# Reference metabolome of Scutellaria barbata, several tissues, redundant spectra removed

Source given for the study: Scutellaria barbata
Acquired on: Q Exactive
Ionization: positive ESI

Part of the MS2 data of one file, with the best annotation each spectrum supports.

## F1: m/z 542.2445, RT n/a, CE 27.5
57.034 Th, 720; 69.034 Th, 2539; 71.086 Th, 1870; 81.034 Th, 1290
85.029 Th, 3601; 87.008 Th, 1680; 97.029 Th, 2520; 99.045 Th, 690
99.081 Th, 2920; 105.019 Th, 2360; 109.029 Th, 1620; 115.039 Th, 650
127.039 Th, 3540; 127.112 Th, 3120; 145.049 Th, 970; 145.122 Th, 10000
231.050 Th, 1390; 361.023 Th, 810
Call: Ion C22H40NO14+, likely [M+NH4]+ of C22H36O14; structure open.

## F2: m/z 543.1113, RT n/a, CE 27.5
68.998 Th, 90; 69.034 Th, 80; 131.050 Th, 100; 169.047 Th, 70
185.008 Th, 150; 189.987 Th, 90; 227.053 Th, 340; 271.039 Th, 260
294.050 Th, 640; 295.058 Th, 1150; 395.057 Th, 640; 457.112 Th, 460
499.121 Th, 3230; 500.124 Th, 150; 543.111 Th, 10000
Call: Ion C24H24NaO13+, likely [M+Na]+ of C24H24O13; structure open.
Candidates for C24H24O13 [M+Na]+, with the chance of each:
O=C(O)CC(=O)OCC1OC(Oc2cc(O)c3c(c2)OC(c2ccc(O)cc2)CC3=O)C(O)C(O)C1O: 0.22
O=C(O)CC(=O)OCC1OC(OC2=Cc3c(O)cc(O)cc3OC2c2ccc(O)cc2)C(O)C(O)C1O: 0.06
something else: 0.72

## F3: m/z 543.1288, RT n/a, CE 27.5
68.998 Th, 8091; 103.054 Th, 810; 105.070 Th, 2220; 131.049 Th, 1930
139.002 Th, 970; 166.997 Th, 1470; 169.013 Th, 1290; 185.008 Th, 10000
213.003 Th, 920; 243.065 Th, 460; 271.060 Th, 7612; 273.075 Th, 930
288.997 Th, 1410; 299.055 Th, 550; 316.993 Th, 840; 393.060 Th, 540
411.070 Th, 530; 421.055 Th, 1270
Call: Ion C30H23O10+, likely [M+H]+ of C30H22O10; structure open.

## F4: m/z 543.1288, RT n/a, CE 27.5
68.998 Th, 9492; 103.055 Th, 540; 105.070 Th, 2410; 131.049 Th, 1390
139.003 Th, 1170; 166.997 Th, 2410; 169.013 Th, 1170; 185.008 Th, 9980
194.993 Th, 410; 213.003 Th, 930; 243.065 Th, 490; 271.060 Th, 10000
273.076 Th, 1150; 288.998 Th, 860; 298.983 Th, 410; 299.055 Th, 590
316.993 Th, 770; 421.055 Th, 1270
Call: Ion C30H23O10+, likely [M+H]+ of C30H22O10; structure open.

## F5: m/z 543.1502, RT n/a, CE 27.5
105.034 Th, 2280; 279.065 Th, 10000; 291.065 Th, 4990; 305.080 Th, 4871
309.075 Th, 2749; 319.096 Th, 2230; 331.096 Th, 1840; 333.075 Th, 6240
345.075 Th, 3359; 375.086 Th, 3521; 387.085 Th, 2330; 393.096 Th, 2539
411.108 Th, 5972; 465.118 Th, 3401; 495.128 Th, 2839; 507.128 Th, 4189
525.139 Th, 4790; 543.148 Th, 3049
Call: Best ion formula, uncertain: C27H27O12+.

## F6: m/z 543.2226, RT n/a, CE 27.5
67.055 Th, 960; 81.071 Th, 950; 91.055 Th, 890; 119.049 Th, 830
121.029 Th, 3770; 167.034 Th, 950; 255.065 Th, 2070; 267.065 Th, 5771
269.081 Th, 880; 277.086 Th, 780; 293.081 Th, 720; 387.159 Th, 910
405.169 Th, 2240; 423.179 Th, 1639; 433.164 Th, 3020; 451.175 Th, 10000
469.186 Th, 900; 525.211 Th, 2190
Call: Ion formula C29H35O10+; adduct and structure open.

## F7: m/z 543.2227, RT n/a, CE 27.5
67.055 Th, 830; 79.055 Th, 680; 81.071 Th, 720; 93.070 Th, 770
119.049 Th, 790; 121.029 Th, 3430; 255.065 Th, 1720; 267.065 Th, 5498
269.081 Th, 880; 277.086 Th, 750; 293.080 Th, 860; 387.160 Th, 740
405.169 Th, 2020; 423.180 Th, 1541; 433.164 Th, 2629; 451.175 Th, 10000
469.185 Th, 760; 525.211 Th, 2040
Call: Ion formula C29H35O10+; adduct and structure open.

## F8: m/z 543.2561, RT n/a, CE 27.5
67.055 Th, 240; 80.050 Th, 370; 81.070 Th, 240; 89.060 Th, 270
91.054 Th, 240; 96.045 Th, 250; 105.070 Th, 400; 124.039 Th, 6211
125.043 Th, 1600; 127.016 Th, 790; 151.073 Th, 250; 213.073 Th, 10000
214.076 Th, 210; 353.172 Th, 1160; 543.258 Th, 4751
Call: Not annotated.

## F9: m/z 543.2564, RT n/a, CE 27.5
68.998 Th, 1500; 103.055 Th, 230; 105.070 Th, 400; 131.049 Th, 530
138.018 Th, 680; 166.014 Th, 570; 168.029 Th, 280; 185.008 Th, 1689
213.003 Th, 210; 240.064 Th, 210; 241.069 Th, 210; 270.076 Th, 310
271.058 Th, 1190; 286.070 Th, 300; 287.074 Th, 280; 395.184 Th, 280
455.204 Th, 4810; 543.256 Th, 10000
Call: Ion C28H40NaO9+, likely [M+Na]+ of C28H40O9; structure open.
Candidates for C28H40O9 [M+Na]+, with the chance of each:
Scutebata E, CC(=O)OC1C(OC(C)=O)C2(C)OC3(CCC2(C)C2C(OC(=O)C(C)C)CC=C(C)C12C)COC(=O)C3: 0.15
CCCC(=O)OC1C=CC2(C)C(OC(C)=O)CCC(C)=CC3OC(=O)C(C)C3(O)C(OC(C)=O)C2C1C: 0.07
something else: 0.78

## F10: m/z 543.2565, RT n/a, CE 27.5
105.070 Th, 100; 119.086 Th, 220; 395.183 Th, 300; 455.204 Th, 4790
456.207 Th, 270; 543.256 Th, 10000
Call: Ion C28H40NaO9+, likely [M+Na]+ of C28H40O9; structure open. Class: Prenol lipids.
Candidates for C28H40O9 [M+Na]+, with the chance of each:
Scutebata E, CC(=O)OC1C(OC(C)=O)C2(C)OC3(CCC2(C)C2C(OC(=O)C(C)C)CC=C(C)C12C)COC(=O)C3: 0.15
CCCC(=O)OC1C=CC2(C)C(OC(C)=O)CCC(C)=CC3OC(=O)C(C)C3(O)C(OC(C)=O)C2C1C: 0.04
something else: 0.81

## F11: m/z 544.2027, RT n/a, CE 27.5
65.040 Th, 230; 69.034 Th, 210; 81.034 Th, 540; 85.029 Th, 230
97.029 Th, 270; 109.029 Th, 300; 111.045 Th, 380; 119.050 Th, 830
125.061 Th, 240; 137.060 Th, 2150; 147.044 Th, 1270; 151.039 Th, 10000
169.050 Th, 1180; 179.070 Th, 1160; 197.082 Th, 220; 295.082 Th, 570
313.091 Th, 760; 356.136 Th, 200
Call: Ion C24H34NO13+, likely [M+NH4]+ of C24H30O13; structure open. Class: Tannins.
Candidates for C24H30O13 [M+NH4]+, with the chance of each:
COc1cc(C(=O)OCC2OC(Oc3ccc(C(O)C(O)CO)cc3OC)C(O)C(O)C2O)ccc1O (in silico): 0.13
COc1cc(C(=O)OCC2OC(OC(CO)C(O)c3ccc(O)c(OC)c3)C(O)C(O)C2O)ccc1O (in silico): 0.08
COc1cc(C(=O)OCC2OC(OCC(O)C(O)c3ccc(O)c(OC)c3)C(O)C(O)C2O)ccc1O: 0.05
COc1cc(C(=O)OCC2OC(OC34CC5C6(O)CC3(C)OC(O6)C54CO)C(O)C(O)C2O)ccc1O: 0.03
something else: 0.71

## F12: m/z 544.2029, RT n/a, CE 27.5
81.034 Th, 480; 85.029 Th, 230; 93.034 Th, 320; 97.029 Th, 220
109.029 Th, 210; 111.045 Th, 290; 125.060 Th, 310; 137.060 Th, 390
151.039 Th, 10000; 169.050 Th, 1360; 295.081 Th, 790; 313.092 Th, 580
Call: Ion C24H34NO13+, likely [M+NH4]+ of C24H30O13; structure open. Class: Tannins.
Candidates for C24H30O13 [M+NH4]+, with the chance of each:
COc1cc(C(=O)OCC2OC(Oc3ccc(C(O)C(O)CO)cc3OC)C(O)C(O)C2O)ccc1O (in silico): 0.13
COc1cc(C(=O)OCC2OC(OC(CO)C(O)c3ccc(O)c(OC)c3)C(O)C(O)C2O)ccc1O (in silico): 0.08
COc1cc(C(=O)OCC2OC(OCC(O)C(O)c3ccc(O)c(OC)c3)C(O)C(O)C2O)ccc1O: 0.05
COc1cc(C(=O)OCC2OC(OC34CC5C6(O)CC3(C)OC(O6)C54CO)C(O)C(O)C2O)ccc1O: 0.03
something else: 0.71

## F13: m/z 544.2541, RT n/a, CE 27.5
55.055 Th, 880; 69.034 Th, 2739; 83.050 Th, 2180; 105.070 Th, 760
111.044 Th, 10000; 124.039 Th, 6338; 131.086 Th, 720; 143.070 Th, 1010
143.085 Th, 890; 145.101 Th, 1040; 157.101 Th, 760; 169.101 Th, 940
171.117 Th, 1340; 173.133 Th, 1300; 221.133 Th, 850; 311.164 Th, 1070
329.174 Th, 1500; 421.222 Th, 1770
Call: Ion C29H38NO9+, likely [M+H]+ of C29H37NO9; structure open.

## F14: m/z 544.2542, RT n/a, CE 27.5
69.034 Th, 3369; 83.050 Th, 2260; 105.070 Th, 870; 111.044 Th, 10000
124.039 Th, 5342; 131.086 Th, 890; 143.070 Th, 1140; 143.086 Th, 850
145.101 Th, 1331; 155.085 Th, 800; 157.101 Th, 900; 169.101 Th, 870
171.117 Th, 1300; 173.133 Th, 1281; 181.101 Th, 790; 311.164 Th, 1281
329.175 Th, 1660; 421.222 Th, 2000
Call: Ion C29H38NO9+, likely [M+H]+ of C29H37NO9; structure open.

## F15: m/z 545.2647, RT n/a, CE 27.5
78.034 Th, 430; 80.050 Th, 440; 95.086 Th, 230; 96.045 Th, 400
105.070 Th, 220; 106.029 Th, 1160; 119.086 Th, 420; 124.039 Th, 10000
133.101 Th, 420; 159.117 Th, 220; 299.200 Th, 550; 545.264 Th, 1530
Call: Ion C32H37N2O6+, likely [M+H]+ of C32H36N2O6; structure open.
Candidates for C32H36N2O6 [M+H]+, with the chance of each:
CC1=CCCC2C(C)(CCC3=CC(=O)OC3)C(C)C(OC(=O)c3cccnc3)C(OC(=O)c3cccnc3)C12C (in silico): 0.17
CC1=CCC(OC(=O)c2cccnc2)C2C(C)(CCC3=CC(=O)OC3)C(C)CC(OC(=O)c3cccnc3)C12C (in silico): 0.04
something else: 0.79

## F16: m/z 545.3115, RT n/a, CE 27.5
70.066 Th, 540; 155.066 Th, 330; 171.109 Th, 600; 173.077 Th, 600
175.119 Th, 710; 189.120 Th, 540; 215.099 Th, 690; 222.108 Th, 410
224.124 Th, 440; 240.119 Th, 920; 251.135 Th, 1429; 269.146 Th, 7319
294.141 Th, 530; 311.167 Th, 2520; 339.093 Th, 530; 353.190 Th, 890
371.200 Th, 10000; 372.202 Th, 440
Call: Unassigned.

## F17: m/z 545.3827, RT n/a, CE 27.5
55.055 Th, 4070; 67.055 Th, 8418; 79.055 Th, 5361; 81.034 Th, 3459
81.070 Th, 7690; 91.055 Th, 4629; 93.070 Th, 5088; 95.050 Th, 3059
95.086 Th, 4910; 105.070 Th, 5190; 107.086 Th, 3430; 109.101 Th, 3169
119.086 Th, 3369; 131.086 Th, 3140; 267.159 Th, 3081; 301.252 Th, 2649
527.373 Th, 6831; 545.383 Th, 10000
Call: Ion formula C33H53O6+; adduct and structure open.

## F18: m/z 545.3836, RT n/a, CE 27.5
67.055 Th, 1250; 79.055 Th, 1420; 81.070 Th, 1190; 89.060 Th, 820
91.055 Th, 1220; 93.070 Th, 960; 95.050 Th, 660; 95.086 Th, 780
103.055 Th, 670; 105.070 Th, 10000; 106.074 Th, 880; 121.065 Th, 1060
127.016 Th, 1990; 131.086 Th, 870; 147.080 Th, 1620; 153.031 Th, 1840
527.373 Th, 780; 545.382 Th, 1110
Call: Ion formula C33H53O6+; adduct and structure open.

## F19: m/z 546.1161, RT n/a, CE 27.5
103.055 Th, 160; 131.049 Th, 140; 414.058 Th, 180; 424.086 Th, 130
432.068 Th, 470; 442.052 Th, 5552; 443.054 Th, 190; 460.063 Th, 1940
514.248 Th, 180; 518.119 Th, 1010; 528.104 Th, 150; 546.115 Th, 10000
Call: No annotation.

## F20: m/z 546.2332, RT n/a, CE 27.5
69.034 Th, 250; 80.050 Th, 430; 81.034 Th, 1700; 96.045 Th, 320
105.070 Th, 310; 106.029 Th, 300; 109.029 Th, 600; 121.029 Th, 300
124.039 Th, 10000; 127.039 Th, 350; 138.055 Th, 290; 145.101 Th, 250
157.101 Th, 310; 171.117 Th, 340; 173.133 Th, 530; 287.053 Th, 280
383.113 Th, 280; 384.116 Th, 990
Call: Ion C28H36NO10+, likely [M+H]+ of C28H35NO10; structure open.

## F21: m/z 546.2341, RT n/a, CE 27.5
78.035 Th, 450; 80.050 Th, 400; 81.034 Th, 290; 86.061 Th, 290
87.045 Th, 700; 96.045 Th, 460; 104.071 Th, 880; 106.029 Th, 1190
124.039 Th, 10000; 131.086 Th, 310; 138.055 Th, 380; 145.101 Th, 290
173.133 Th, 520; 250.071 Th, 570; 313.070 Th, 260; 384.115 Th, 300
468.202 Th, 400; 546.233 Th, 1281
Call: Ion C28H36NO10+, likely [M+H]+ of C28H35NO10; structure open.

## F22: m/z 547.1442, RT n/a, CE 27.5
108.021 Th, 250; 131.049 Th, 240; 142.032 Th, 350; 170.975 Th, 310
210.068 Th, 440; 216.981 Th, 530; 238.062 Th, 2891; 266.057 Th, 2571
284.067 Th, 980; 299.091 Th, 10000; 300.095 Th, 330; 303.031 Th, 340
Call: Ion C26H27O13+, likely [M+H]+ of C26H26O13; structure open.

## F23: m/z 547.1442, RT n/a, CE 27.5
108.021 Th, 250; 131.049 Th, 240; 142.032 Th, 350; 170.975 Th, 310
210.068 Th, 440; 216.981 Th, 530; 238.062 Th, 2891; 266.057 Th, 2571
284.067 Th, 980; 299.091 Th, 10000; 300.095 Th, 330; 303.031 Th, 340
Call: Ion C26H27O13+, likely [M+H]+ of C26H26O13; structure open.

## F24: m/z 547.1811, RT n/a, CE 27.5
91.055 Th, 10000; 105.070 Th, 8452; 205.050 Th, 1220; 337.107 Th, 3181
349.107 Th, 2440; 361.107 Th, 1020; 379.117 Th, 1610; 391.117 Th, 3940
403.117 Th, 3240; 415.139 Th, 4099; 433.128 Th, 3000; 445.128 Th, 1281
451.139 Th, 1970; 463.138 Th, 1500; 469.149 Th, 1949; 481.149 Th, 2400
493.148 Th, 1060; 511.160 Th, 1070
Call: Level 3: related to the [M+H-H2O]+ ion of 1-[2,4,6-Trihydroxy-3,5-bis(beta-D-glucopyranosyl)phenyl]-3-phenyl-1-propanone, O=C(CCc1ccccc1)c1c(O)c(C2OC(CO)C(O)C(O)C2O)c(O)c(C2OC(CO)C(O)C(O)C2O)c1O, with -H2O (-18.0106 Da). Ion formula C27H31O12+. Treat the relationship as a lead only.

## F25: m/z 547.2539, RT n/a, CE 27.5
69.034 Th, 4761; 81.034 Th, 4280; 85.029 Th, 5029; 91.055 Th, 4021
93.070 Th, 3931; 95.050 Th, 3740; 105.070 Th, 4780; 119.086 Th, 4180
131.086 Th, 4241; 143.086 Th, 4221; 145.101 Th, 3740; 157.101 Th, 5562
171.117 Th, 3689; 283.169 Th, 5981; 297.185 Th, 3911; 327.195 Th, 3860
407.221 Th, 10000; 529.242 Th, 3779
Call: Ion formula C29H39O10+; adduct and structure open.

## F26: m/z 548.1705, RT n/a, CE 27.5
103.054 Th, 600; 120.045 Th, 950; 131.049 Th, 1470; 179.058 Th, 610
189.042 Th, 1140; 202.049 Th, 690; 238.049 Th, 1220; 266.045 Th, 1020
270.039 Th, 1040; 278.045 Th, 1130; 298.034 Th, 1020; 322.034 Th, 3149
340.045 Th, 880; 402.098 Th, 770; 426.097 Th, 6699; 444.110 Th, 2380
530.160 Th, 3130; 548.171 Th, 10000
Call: The ion is best explained as C33H26NO7+.

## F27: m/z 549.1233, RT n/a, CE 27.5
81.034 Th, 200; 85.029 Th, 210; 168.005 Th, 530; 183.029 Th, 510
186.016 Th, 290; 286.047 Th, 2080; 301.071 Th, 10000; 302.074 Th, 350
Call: Ion C25H25O14+, likely [M+H]+ of C25H24O14; structure open. Class: Flavonoids.

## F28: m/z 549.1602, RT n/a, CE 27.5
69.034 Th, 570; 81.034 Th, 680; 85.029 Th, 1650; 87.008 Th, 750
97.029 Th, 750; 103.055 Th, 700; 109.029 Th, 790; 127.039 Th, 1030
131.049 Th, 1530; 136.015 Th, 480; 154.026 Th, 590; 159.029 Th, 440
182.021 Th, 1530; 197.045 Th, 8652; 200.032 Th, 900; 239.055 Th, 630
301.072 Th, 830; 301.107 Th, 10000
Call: Best ion formula, uncertain: C26H29O13+.

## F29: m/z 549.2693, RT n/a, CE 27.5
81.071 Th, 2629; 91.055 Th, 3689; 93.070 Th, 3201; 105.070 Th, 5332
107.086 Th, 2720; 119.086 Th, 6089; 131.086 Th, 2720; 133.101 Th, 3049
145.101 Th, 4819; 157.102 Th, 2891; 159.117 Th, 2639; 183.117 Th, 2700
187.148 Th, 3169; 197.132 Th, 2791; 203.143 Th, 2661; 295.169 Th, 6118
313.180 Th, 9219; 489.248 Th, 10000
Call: Ion formula C29H41O10+; adduct and structure open.
